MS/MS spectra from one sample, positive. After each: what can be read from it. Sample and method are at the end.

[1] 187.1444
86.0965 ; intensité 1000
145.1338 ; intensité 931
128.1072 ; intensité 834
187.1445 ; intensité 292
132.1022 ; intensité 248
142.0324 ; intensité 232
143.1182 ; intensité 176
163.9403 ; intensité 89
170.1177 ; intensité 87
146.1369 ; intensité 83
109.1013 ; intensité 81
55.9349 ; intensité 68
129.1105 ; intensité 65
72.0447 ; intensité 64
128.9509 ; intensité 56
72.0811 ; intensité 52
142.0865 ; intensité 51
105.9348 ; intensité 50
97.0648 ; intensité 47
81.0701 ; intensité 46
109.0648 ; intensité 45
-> The ion is C9H19N2O2+. Class: Carboxylic acids and derivatives. Confidence 1.00. RT 0.7 min.
Annotated peaks: m/z 187.1445 C9H19N2O2+ precursor | m/z 170.1177 C9H16NO2+ (loss of NH3) | m/z 145.1338 C7H17N2O+ (loss of C2H2O) | m/z 143.1182 C7H15N2O+ (loss of C2H4O) | m/z 142.0865 C7H12NO2+ (loss of C2H7N) | m/z 132.1022 C6H14NO2+ (loss of C3H5N) | m/z 128.1072 C7H14NO+ (loss of C2H5NO) | m/z 109.1013 C8H13+ (loss of CH6N2O2) | m/z 109.0648 C7H9O+ (loss of C2H10N2O) | m/z 97.0648 C6H9O+ (loss of C3H10N2O) | m/z 86.0965 C5H12N+ (loss of C4H7NO2) | m/z 81.0701 C6H9+ (loss of C3H10N2O2) | m/z 72.0811 C4H10N+ (loss of C5H9NO2) | m/z 72.0447 C3H6NO+ (loss of C6H13NO)

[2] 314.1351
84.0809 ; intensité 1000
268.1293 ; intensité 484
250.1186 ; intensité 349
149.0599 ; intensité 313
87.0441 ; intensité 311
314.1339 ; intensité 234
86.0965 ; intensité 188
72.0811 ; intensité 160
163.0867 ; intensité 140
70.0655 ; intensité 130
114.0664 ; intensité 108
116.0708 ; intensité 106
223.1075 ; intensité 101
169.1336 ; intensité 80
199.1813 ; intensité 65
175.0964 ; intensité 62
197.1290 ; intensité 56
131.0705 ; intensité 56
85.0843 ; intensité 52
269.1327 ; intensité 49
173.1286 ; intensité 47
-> Tentative composition C13H20N3O6+. Confidence 0.61. RT 1.3 min.
Annotated peaks: m/z 314.1339 C13H20N3O6+ precursor | m/z 268.1293 C12H18N3O4+ (loss of CH2O2) | m/z 250.1186 C12H16N3O3+ (loss of CH2O2 + H2O) | m/z 223.1075 C11H15N2O3+ (loss of C2H5NO3) | m/z 197.1290 C10H17N2O2+ (loss of C3H3NO4) | m/z 175.0964 C8H15O4+ (loss of C5H5N3O2) | m/z 173.1286 C8H17N2O2+ (loss of C5H3NO4) | m/z 169.1336 C9H17N2O+ (loss of C4H3NO5) | m/z 163.0867 C9H11N2O+ (loss of C4H9NO5) | m/z 149.0599 C9H9O2+ (loss of C4H11N3O4) | m/z 131.0705 C6H11O3+ (loss of C7H9N3O3) | m/z 116.0708 C5H10NO2+ (loss of C8H10N2O4) | m/z 114.0664 C4H8N3O+ | m/z 87.0441 C4H7O2+ | m/z 86.0965 C5H12N+ | m/z 84.0809 C5H10N+ | m/z 72.0811 C4H10N+ | m/z 70.0655 C4H8N+

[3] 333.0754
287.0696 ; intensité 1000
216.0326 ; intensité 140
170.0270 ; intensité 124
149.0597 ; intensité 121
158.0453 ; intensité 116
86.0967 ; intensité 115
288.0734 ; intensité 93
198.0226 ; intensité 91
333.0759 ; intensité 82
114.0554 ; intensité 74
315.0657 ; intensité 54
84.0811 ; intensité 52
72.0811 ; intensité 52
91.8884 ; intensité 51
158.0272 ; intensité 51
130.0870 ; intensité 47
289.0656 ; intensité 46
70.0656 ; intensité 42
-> Ion C12H17N2O7S+, likely [M+H]+ of C12H16N2O7S; structure open. Class: Carboxylic acids and derivatives. Confidence 0.90. RT 1.3 min.
Annotated peaks: m/z 333.0759 C12H17N2O7S+ precursor | m/z 315.0657 C12H15N2O6S+ (loss of H2O) | m/z 287.0696 C11H15N2O5S+ (loss of CH2O2) | m/z 216.0326 C8H10NO4S+ (loss of C4H7NO3) | m/z 198.0226 C8H8NO3S+ (loss of C4H9NO4) | m/z 170.0270 C7H8NO2S+ (loss of C5H9NO5) | m/z 158.0453 C6H8NO4+ (loss of C6H9NO3S) | m/z 158.0272 C6H8NO2S+ (loss of C6H9NO5) | m/z 149.0597 C9H9O2+ (loss of C3H8N2O5S) | m/z 130.0870 C6H12NO2+ | m/z 114.0554 C5H8NO2+ | m/z 86.0967 C5H12N+ | m/z 84.0811 C5H10N+ | m/z 72.0811 C4H10N+ | m/z 70.0656 C4H8N+

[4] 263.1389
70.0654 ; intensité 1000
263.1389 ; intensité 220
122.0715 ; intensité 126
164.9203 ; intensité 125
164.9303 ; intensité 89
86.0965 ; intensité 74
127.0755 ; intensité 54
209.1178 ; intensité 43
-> Ion C14H19N2O3+, likely [M+H]+ of C14H18N2O3; structure open. Confidence 0.94. RT 1.3 min.
Annotated peaks: m/z 263.1389 C14H19N2O3+ precursor | m/z 209.1178 C12H17O3+ (loss of C2H2N2) | m/z 127.0755 C7H11O2+ (loss of C7H8N2O) | m/z 86.0965 C5H12N+ (loss of C9H7NO3) | m/z 70.0654 C4H8N+ (loss of C10H11NO3)
Chance of each structure for C14H18N2O3 [M+H]+: Prolylyphenylalanine, O=C(O)C(Cc1ccccc1)NC(=O)C1CCCN1 (0.45) | none of these (0.55)

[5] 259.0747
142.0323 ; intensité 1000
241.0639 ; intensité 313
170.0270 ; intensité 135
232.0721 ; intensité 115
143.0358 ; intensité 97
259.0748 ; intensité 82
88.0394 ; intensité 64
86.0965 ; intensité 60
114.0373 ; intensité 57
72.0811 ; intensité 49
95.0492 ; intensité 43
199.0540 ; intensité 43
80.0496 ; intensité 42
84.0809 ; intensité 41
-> Ion C10H15N2O4S+, likely [M+H]+ of C10H14N2O4S; structure open. Class: Carboxylic acids and derivatives. Confidence 0.93. RT 1.4 min.
Annotated peaks: m/z 259.0748 C10H15N2O4S+ precursor | m/z 241.0639 C10H13N2O3S+ (loss of H2O) | m/z 199.0540 C8H11N2O2S+ (loss of C2H4O2) | m/z 170.0270 C7H8NO2S+ (loss of C3H7NO2) | m/z 142.0323 C6H8NOS+ (loss of C4H7NO3) | m/z 114.0373 C5H8NS+ (loss of C5H7NO4) | m/z 95.0492 C6H7O+ (loss of C4H8N2O3S) | m/z 88.0394 C3H6NO2+ (loss of C7H9NO2S) | m/z 86.0965 C5H12N+ (loss of C5H3NO4S) | m/z 84.0809 C5H10N+ (loss of C5H5NO4S) | m/z 80.0496 C5H6N+ (loss of C5H9NO4S) | m/z 72.0811 C4H10N+ (loss of C6H5NO4S)

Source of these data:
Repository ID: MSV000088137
